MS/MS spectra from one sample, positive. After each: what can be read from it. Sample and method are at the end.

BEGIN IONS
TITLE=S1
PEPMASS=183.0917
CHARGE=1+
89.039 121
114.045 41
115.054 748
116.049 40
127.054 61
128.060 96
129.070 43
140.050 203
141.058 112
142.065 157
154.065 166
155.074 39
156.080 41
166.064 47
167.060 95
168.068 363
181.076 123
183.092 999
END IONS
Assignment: [M+H]+, C12H10N2, Cc1nccc2c1[nH]c1ccccc12, Harman [level 2] Isomers are not excluded. Class: Alkaloids and derivatives / Harmala alkaloids. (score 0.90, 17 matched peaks). Eluted at 9.0 min.

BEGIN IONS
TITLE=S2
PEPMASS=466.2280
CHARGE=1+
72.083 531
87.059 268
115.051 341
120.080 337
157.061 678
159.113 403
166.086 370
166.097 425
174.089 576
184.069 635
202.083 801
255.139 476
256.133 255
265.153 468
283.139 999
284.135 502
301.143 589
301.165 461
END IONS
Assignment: Likely formula C21H31N5O7 ([M+H]+, ion C21H32N5O7+). Likely class: Polypeptides. Eluted at 9.0 min.
Candidates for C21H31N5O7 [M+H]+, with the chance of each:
CC(C)C(NC(=O)C(CO)NC(=O)C(N)CC(N)=O)C(=O)NC(Cc1ccccc1)C(=O)O (in silico) 16%
something else 84%

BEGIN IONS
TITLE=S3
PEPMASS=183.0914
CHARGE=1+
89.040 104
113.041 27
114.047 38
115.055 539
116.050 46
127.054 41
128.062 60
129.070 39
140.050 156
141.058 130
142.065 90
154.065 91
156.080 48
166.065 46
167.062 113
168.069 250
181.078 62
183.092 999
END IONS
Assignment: Putatively Harman (C12H10N2, [M+H]+): c1cccc2[nH]c3c(C)nccc3c12 Stereochemistry is not determined. Class: Alkaloids and derivatives / Harmala alkaloids. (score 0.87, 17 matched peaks). Eluted at 9.1 min.

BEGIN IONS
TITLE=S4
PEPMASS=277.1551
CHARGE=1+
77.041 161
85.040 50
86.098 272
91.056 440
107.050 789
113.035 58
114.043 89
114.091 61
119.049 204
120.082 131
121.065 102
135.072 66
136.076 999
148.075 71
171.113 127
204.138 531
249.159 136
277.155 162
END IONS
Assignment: Level 3: C15H20N2O3 | [M+H]+ | Cyclo(Tyr-Leu) or isomer | CC(C)CC1NC(=O)C(Cc2ccc(O)cc2)NC1=O. Belongs to Organic acids and derivatives > Carboxylic acids and derivatives. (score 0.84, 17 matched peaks). Eluted at 9.1 min.

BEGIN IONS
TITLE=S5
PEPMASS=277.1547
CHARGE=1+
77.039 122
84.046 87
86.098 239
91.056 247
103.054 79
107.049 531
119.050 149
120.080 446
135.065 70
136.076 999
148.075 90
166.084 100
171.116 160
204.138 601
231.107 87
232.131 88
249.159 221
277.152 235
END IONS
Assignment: Ion formula C15H21N2O3+; adduct and structure open. Likely class: Carboxylic acids and derivatives. Eluted at 9.1 min.
Candidates, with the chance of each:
Cyclo(Tyr-Leu), CC(C)CC1NC(=O)C(Cc2ccc(O)cc2)NC1=O as [M+H]+ 21%
CCC(C)C1NC(=O)C(Cc2ccc(O)cc2)NC1=O as [M+H]+ 21%
H-Leu-Tyr-OH, CC(C)CC(N)C(=O)NC(Cc1ccc(O)cc1)C(=O)O as [M+H-H2O]+ 3%
something else 55%

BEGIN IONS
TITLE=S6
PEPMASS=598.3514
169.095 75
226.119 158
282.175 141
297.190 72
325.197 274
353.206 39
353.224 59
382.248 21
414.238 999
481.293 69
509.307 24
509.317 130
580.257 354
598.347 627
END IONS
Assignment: No annotation. Eluted at 9.3 min.

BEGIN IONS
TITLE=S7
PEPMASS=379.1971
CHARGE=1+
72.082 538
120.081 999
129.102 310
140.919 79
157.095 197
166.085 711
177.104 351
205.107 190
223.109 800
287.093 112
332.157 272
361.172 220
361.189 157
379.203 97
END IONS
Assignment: Likely formula C18H26N4O5 ([M+H]+, ion C18H27N4O5+). Likely class: Polypeptides. Eluted at 9.4 min.
Candidates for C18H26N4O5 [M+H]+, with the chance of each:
CC(C)C(NC(=O)CN)C(=O)NCC(=O)NC(Cc1ccccc1)C(=O)O (in silico) 21%
something else 79%

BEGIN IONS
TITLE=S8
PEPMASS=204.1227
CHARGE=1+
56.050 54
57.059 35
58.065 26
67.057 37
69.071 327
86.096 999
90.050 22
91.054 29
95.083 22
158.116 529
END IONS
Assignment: Ion formula C9H18NO4+; adduct and structure open. Likely class: Carboxylic acids and derivatives. Eluted at 9.4 min.

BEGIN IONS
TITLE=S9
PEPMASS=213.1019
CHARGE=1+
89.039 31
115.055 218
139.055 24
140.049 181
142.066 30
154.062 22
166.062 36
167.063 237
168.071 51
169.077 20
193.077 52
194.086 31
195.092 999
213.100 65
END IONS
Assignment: Likely formula C13H12N2O ([M+H]+, ion C13H13N2O+). Likely class: Harmala alkaloids. Eluted at 9.4 min.
Candidates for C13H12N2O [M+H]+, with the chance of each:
Cordysinin C, CC(O)c1nccc2c1[nH]c1ccccc12 49%
2-(9H-beta-Carbolin-1-yl)ethanol, OCCc1nccc2c1[nH]c1ccccc12 7%
2-(1H-perimidin-2-yl)ethanol, OCCC1=Nc2cccc3cccc(c23)N1 6%
1-(1H-perimidin-2-yl)ethanol, CC(O)C1=Nc2cccc3cccc(c23)N1 5%
something else 33%

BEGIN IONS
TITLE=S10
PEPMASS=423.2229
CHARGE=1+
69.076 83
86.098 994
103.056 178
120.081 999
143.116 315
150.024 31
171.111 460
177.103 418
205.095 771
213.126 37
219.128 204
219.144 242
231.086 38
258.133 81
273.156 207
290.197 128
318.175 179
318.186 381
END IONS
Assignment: Likely formula C20H30N4O6 ([M+H]+, ion C20H31N4O6+). Likely class: Polypeptides. Eluted at 9.4 min.
Candidates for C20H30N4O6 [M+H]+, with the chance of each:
CCC(C)C(NC(=O)CNC(=O)C(N)Cc1ccccc1)C(=O)NC(CO)C(=O)O (in silico) 15%
something else 85%

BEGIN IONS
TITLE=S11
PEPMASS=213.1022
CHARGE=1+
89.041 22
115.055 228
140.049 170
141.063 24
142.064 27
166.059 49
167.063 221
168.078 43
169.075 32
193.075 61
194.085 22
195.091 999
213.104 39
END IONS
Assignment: Likely formula C13H12N2O ([M+H]+, ion C13H13N2O+). Likely class: Harmala alkaloids. Eluted at 9.4 min.
Candidates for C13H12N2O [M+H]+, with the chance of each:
Cordysinin C, CC(O)c1nccc2c1[nH]c1ccccc12 49%
2-(9H-beta-Carbolin-1-yl)ethanol, OCCc1nccc2c1[nH]c1ccccc12 7%
2-(1H-perimidin-2-yl)ethanol, OCCC1=Nc2cccc3cccc(c23)N1 6%
1-(1H-perimidin-2-yl)ethanol, CC(O)C1=Nc2cccc3cccc(c23)N1 5%
something else 33%

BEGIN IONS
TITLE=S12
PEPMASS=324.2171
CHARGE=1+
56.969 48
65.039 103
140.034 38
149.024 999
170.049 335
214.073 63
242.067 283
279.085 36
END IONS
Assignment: Ion formula C18H30NO4+; adduct and structure open. Likely class: Benzene and substituted derivatives. Eluted at 9.4 min.

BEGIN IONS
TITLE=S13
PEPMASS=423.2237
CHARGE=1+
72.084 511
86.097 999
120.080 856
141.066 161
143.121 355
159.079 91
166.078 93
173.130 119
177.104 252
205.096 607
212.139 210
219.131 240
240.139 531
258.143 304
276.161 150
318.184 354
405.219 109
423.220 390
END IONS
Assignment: Likely formula C20H30N4O6 ([M+H]+, ion C20H31N4O6+). Likely class: Polypeptides. Eluted at 9.5 min.
Candidates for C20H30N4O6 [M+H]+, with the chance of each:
CCC(C)C(NC(=O)CNC(=O)C(N)Cc1ccccc1)C(=O)NC(CO)C(=O)O (in silico) 15%
something else 85%

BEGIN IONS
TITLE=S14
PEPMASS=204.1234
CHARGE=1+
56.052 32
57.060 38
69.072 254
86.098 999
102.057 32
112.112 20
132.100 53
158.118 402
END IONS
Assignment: Ion formula C9H18NO4+; adduct and structure open. Likely class: Carboxylic acids and derivatives. Eluted at 9.5 min.

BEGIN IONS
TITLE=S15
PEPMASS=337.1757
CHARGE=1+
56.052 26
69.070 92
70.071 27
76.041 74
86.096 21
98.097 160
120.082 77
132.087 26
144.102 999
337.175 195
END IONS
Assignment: Likely formula C17H24N2O5 ([M+H]+, ion C17H25N2O5+). Likely class: Carboxylic acids and derivatives. Eluted at 9.5 min.
Candidates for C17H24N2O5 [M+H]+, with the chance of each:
CCC(C)C(NCC(=O)O)C(=O)NC(Cc1ccccc1)C(=O)O (in silico) 16%
something else 84%

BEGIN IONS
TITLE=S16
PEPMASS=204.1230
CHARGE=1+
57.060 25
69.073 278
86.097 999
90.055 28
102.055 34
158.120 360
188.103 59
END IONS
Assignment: Ion formula C9H18NO4+; adduct and structure open. This ion alone may not settle the call. Eluted at 9.5 min.

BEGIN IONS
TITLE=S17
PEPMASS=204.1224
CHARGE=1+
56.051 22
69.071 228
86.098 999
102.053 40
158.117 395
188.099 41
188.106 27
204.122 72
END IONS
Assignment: Ion formula C9H18NO4+; adduct and structure open. Likely class: Carboxylic acids and derivatives. Eluted at 9.5 min.

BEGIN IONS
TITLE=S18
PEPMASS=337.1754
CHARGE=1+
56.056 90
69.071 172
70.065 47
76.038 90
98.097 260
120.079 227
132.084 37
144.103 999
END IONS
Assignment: Likely formula C17H24N2O5 ([M+H]+, ion C17H25N2O5+). Likely class: Carboxylic acids and derivatives. Eluted at 9.6 min.
Candidates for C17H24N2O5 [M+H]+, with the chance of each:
CCC(C)C(NCC(=O)O)C(=O)NC(Cc1ccccc1)C(=O)O (in silico) 16%
something else 84%

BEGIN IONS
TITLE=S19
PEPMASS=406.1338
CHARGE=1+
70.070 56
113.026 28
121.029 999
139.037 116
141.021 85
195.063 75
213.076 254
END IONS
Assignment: Likely formula C16H20O11 ([M+NH4]+, ion C16H24NO11+). Likely class: Organooxygen compounds. Eluted at 9.6 min.

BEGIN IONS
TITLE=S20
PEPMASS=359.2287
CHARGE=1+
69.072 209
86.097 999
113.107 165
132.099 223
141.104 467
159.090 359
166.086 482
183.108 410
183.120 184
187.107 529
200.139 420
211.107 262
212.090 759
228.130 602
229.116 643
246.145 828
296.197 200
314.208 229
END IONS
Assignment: Likely formula C16H30N4O5 ([M+H]+, ion C16H31N4O5+). Eluted at 9.7 min.

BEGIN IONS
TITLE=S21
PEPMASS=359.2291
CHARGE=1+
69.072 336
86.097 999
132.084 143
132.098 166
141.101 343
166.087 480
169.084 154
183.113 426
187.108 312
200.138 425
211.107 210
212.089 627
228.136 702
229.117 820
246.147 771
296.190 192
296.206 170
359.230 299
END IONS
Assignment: Likely formula C16H30N4O5 ([M+H]+, ion C16H31N4O5+). Eluted at 9.7 min.

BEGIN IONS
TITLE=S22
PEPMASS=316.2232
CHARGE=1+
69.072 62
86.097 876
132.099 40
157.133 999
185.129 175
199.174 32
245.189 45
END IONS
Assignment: Likely formula C15H29N3O4 ([M+H]+, ion C15H30N3O4+). Eluted at 9.7 min.
Candidates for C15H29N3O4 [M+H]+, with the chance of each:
Ala-Ile-Ile, CCC(C)C(NC(=O)C(NC(=O)C(C)N)C(C)CC)C(=O)O 8%
Ala-Ile-Leu, CCC(C)C(NC(=O)C(C)N)C(=O)NC(CC(C)C)C(=O)O 6%
Ala-Leu-Ile, CCC(C)C(NC(=O)C(CC(C)C)NC(=O)C(C)N)C(=O)O 5%
Ala-Leu-Leu, CC(C)CC(NC(=O)C(CC(C)C)NC(=O)C(C)N)C(=O)O 3%
something else 78%

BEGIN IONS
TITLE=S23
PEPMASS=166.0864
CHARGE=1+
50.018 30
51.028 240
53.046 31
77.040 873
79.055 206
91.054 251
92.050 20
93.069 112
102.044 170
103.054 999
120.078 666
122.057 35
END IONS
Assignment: [M+H]+, C9H11NO2, O=C(O)C(N)Cc1ccccc1, Phenylalanine [level 2]. Belongs to Organic acids and derivatives > Carboxylic acids and derivatives. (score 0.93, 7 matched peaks). Eluted at 9.9 min.

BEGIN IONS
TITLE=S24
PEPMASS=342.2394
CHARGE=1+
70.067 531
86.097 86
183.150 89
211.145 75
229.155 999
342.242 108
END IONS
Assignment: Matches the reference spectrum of diprotin A. Formula C17H31N3O4, ion [M+H]+, structure CCC(C)C(N)C(=O)N1CCCC1C(=O)NC(C(=O)O)C(C)CC. A positional isomer or stereoisomer could give the same spectrum. Class: Organic acids and derivatives > Carboxylic acids and derivatives. Eluted at 10.0 min.

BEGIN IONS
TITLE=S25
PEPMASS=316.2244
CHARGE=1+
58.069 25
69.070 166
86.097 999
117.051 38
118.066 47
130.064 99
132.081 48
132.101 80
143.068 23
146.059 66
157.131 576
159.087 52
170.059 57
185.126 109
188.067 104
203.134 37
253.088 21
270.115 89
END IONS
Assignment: Likely formula C15H29N3O4 ([M+H]+, ion C15H30N3O4+). Eluted at 10.1 min.
Candidates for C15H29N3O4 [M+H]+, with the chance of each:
Leu-Ala-Leu, CC(C)CC(N)C(=O)NC(C)C(=O)NC(CC(C)C)C(=O)O 13%
something else 87%

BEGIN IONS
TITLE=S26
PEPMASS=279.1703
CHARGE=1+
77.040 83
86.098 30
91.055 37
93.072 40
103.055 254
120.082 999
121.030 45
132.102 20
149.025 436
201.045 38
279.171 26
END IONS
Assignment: Likely formula C15H22N2O3 ([M+H]+, ion C15H23N2O3+). Likely class: Carboxylic acids and derivatives. Eluted at 10.2 min.
Candidates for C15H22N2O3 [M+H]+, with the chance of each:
H-Leu-Phe-OH, CC(C)CC(N)C(=O)NC(Cc1ccccc1)C(=O)O 5%
H-Phe-Leu-OH, CC(C)CC(NC(=O)C(N)Cc1ccccc1)C(=O)O 5%
something else 90%

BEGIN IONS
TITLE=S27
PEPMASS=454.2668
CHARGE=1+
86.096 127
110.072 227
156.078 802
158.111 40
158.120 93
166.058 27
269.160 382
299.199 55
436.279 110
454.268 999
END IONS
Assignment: Likely formula C21H35N5O6 ([M+H]+, ion C21H36N5O6+). Eluted at 10.2 min.

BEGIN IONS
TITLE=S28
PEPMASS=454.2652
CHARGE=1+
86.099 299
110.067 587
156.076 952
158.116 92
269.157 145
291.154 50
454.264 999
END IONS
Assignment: Likely formula C21H35N5O6 ([M+H]+, ion C21H36N5O6+). Eluted at 10.2 min.

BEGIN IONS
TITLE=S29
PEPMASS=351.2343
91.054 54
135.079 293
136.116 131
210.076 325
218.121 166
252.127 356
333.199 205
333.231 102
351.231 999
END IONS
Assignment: No annotation. Eluted at 10.3 min.

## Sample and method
Source given for the study: vinegar
Instrument: Agilent 5977B,  TripleTOF5600
Material: commercial vinegar
Title: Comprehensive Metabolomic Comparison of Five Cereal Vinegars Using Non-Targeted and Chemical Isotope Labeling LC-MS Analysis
